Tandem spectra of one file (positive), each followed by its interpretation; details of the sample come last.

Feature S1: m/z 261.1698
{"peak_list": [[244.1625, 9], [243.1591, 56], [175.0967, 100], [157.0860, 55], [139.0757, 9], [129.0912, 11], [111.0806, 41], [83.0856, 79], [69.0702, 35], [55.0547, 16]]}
C13H25O5+; most likely C13H24O5 as [M+H]+. No structure assigned. Class: Hydroxy acids and derivatives. Observed at 3.6 min.
Structure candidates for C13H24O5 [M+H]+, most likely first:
- CC(C)(CO)COC(=O)CCCCCCC(=O)O (in silico) 0.12
- 8-(5-hydroxypentoxy)-8-oxooctanoic acid, O=C(O)CCCCCCC(=O)OCCCCCO 0.06
- something else 0.82

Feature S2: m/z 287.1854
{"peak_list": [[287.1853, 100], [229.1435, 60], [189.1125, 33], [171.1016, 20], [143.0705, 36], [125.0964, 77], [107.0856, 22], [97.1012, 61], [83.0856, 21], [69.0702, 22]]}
Ion formula probably C15H27O5+. Observed at 3.6 min.

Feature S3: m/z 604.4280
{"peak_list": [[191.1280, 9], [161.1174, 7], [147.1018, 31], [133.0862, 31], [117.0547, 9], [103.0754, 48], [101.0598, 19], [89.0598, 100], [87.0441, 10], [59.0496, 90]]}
C28H62NO12+; most likely C28H58O12 as [M+NH4]+. No structure assigned. Class: Organooxygen compounds. Observed at 3.5 min.

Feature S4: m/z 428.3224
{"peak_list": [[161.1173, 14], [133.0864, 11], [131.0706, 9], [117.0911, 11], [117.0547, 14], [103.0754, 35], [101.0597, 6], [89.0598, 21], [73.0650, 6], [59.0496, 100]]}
C20H46NO8+; most likely C20H42O8 as [M+NH4]+. No structure assigned. Class: Organooxygen compounds. Observed at 3.4 min.
Structure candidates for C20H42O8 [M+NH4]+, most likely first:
- CC(O)COC(C)COC(C)COC(C)COC(C)COC(C)COCCO (in silico) 0.13
- CC(CO)OCC(C)OCC(C)OCC(C)OCC(C)OCC(C)OCCO (in silico) 0.04
- something else 0.83

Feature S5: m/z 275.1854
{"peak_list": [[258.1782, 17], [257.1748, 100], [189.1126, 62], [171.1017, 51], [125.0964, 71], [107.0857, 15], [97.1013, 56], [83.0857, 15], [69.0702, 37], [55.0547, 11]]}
C14H27O5+; most likely C14H26O5 as [M+H]+. No structure assigned. Class: Hydroxy acids and derivatives. Observed at 3.9 min.
Structure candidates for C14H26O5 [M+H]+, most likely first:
- neopentyl glycol azelate, CC(C)(CO)COC(=O)CCCCCCCC(=O)O 0.30
- 9-(5-hydroxypentoxy)-9-oxononanoic acid, O=C(O)CCCCCCCC(=O)OCCCCCO 0.09
- something else 0.61

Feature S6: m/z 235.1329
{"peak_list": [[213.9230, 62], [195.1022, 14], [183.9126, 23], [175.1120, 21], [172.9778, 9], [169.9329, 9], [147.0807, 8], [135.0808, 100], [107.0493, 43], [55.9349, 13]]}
Composition C14H19O3+; not identified further. Observed at 3.6 min.

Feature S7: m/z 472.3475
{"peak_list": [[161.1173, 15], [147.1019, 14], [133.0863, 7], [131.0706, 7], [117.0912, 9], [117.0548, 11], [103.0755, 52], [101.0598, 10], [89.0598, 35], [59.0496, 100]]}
C22H50NO9+; most likely C22H46O9 as [M+NH4]+. No structure assigned. Class: Organooxygen compounds. Observed at 3.4 min.

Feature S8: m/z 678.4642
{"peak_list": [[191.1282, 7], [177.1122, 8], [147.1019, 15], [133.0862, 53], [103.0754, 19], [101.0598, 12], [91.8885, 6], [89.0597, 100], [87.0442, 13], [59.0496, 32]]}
C31H68NO14+; most likely C31H64O14 as [M+NH4]+. No structure assigned. Class: Organooxygen compounds. Observed at 3.4 min.

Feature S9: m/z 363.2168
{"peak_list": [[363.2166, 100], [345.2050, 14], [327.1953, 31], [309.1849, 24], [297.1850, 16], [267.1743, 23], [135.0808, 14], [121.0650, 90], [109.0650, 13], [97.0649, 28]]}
Hydrocortisone, C21H30O5, [M+H]+, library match (level 2). SMILES C1(=O)C=C2CCC3C(C(O)CC4(C)C3CCC4(O)C(=O)CO)C2(C)CC1. Class: Steroids and steroid derivatives. Observed at 3.4 min.

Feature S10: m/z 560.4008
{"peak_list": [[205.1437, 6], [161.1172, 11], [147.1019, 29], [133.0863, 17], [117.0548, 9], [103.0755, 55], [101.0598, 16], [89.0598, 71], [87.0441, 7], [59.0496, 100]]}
C26H58NO11+; most likely C26H54O11 as [M+NH4]+. No structure assigned. Class: Organooxygen compounds. Observed at 3.5 min.

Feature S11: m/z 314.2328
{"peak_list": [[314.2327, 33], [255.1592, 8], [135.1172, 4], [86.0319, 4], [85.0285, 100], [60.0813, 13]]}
[M]+ of CAR 10:1, C17H32NO4; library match, given at the level the spectrum supports. Belongs to acylcarnitine. Observed at 3.8 min.

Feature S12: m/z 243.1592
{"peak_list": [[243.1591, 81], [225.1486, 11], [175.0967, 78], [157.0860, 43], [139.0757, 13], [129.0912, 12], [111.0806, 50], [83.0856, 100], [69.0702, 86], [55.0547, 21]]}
Composition C13H23O4+; not identified further. Observed at 3.6 min.

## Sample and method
Species: Homo sapiens
Mass spectrometer: Q Exactive
Study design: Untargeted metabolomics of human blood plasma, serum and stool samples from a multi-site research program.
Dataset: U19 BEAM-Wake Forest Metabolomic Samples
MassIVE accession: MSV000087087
